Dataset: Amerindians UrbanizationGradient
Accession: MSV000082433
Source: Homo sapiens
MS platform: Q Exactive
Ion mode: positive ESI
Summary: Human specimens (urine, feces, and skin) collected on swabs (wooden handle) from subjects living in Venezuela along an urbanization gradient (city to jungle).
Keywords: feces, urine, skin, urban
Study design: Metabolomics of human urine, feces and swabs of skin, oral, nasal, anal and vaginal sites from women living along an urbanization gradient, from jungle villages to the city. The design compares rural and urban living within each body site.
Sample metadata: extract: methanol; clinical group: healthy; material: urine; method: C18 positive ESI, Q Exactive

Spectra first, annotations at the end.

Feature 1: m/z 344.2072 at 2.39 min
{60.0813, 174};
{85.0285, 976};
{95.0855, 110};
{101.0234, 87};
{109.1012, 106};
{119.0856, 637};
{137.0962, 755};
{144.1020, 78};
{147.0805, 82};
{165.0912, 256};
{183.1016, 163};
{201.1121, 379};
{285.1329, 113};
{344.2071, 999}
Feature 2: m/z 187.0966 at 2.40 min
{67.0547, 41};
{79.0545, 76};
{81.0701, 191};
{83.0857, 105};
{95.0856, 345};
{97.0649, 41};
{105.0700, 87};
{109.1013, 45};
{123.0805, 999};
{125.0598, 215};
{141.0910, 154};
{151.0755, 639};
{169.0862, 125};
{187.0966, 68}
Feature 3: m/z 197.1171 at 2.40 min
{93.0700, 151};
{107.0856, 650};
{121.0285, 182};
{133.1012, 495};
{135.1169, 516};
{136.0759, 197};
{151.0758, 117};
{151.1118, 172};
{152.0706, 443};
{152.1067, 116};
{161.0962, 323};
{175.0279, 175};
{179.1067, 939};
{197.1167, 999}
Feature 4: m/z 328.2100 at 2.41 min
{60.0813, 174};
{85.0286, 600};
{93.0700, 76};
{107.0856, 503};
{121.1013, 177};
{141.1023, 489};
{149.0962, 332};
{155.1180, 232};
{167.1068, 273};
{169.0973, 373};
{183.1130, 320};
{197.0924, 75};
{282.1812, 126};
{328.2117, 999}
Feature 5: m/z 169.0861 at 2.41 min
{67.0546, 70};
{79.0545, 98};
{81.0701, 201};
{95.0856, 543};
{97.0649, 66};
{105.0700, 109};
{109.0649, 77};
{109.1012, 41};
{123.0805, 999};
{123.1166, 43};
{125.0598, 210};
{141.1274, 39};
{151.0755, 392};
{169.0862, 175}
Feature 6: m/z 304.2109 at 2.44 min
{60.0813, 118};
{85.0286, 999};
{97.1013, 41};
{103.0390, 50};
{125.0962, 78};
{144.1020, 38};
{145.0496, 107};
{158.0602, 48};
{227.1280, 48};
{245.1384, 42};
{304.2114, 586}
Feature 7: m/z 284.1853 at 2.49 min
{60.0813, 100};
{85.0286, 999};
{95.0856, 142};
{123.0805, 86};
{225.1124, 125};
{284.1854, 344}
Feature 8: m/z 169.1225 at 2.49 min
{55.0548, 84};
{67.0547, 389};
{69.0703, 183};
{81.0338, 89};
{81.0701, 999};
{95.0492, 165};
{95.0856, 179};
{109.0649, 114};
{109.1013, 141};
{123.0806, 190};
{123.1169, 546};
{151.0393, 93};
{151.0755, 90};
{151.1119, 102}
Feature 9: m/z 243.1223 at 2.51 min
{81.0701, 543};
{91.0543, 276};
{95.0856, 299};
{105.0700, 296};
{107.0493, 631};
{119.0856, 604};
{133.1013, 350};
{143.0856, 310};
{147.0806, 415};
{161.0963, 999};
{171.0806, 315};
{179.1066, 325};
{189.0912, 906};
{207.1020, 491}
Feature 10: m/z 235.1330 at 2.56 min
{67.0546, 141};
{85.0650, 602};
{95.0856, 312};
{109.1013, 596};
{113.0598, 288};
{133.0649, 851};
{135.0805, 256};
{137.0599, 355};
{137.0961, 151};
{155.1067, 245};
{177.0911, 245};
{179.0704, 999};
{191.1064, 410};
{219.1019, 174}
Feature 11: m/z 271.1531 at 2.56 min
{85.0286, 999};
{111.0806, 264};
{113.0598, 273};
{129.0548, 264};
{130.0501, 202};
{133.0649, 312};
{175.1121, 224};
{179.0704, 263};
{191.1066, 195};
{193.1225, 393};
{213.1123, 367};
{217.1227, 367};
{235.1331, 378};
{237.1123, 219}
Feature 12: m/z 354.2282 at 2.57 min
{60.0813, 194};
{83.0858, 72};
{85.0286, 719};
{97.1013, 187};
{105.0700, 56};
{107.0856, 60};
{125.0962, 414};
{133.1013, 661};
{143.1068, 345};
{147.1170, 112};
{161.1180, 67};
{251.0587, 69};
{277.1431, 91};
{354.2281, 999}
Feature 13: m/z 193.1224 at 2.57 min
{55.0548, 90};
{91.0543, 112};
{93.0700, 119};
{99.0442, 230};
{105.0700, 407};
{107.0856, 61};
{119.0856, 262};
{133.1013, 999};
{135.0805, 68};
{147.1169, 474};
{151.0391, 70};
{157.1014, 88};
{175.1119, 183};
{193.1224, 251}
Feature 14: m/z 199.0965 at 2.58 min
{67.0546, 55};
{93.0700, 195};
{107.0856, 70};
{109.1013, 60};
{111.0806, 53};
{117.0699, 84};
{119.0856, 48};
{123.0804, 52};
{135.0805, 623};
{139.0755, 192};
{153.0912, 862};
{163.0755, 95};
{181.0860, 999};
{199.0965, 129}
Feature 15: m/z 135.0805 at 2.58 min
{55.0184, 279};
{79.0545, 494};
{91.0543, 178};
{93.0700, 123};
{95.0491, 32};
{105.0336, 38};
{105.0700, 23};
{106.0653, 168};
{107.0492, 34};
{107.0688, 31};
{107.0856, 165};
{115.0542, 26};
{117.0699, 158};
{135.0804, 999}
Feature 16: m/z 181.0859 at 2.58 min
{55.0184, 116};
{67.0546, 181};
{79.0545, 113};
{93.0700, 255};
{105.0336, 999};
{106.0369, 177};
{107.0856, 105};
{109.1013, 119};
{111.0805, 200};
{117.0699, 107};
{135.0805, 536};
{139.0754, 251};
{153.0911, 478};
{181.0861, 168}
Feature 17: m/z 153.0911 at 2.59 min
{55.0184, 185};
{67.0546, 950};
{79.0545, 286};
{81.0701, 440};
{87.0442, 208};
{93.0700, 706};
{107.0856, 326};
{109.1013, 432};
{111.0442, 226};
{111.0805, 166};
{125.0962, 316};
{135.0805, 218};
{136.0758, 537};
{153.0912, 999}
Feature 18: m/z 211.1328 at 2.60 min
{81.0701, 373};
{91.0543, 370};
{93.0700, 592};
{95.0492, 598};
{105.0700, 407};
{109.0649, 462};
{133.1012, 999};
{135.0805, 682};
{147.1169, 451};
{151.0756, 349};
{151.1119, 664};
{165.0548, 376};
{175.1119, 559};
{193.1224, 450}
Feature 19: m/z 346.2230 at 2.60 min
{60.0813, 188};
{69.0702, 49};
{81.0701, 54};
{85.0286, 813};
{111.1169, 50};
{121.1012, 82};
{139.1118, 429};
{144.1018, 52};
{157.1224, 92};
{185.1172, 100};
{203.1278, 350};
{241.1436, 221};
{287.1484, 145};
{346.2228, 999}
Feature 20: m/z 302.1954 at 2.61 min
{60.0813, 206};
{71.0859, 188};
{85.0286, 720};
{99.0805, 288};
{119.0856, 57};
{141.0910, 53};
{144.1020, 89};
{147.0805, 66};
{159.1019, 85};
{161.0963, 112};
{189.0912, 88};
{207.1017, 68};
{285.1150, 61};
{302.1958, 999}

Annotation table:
1 (344.2072): CAR 10:2;O2, C17H29NO6, [M+H]+; acylcarnitine by its class-specific fragments. Only the carbons, unsaturation and extra oxygens of the chain are known.
2 (187.0966): Ion C9H15O4+, likely [M+H]+ of C9H14O4; structure open.
3 (197.1171): The precursor loses H2O (water) to 179.1067. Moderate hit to Loliolide, CC1(C)CC(O)CC2(C)OC(=O)C=C12; C11H16O3 as [M+H]+. The formula is firmer than the structure. Class: Organoheterocyclic compounds / Benzofurans.
4 (328.2100): Level 3: CAR 10:2;O | C17H29NO5 | [M+H]+.
5 (169.0861): Ion formula C9H13O3+; adduct and structure open.
6 (304.2109): Main product ions: 85.0286 C4H5O2+, 60.0813 C3H10N+. acylcarnitine; CAR 8:0;O; C15H29NO5; [M+H]+.
7 (284.1853): [M+H]+ of CAR 8:2, C15H25NO4 (rule-based lipid annotation).
8 (169.1225): Peaks explained: 123.1169 C9H15+, 123.0806 C8H11O+, 95.0856 C7H11+, 81.0701 C6H9+, 69.0703 C5H9+, 67.0547 C5H7+. Ion formula C10H17O2+; adduct and structure open. Confidence 1.00.
9 (243.1223): C12H19O5+ fits the precursor and fragments; [M+H]+ of C12H18O5. Structure not assigned.
10 (235.1330): Ion formula C14H19O3+; adduct and structure open.
11 (271.1531): Ion formula C14H23O5+; adduct and structure open. This ion alone may not settle the call.
12 (354.2282): CAR 12:3;O, C19H31NO5, [M+H]+; acylcarnitine by its class-specific fragments.
13 (193.1224): Assigned ions: 175.1119 C12H15O+, 147.1169 C11H15+, 133.1013 C10H13+, 119.0856 C9H11+, 105.0700 C8H9+, 99.0442 C5H7O2+. Ion formula C12H17O2+; adduct and structure open. Confidence 1.00. Co-elutes with 11, which gives this ion as a fragment: possibly formed in the source.
14 (199.0965): Ion C10H15O4+, likely [M+H]+ of C10H14O4; structure open.
15 (135.0805): Ion formula C9H11O+; adduct and structure open.
16 (181.0859): Ion formula C10H13O3+; adduct and structure open. Possibly an in-source product of 14.
17 (153.0911): Fragments: 93.0700 C7H9+, 81.0701 C6H9+, 67.0546 C5H7+. Ion formula C9H13O2+; adduct and structure open. Confidence 1.00. Co-elutes with 14, which gives this ion as a fragment: possibly formed in the source.
18 (211.1328): Ion C12H19O3+, likely [M+H]+ of C12H18O3; structure open.
19 (346.2230): Assigned ions: 139.1118 C9H15O+, 85.0286 C4H5O2+. Lipid: CAR 10:1;O2 (C17H31NO6, [M+H]+).
20 (302.1954): Assigned ions: 99.0805 C6H11O+, 85.0286 C4H5O2+. [M+H]+ of CAR 8:1;O, C15H27NO5 (rule-based lipid annotation).
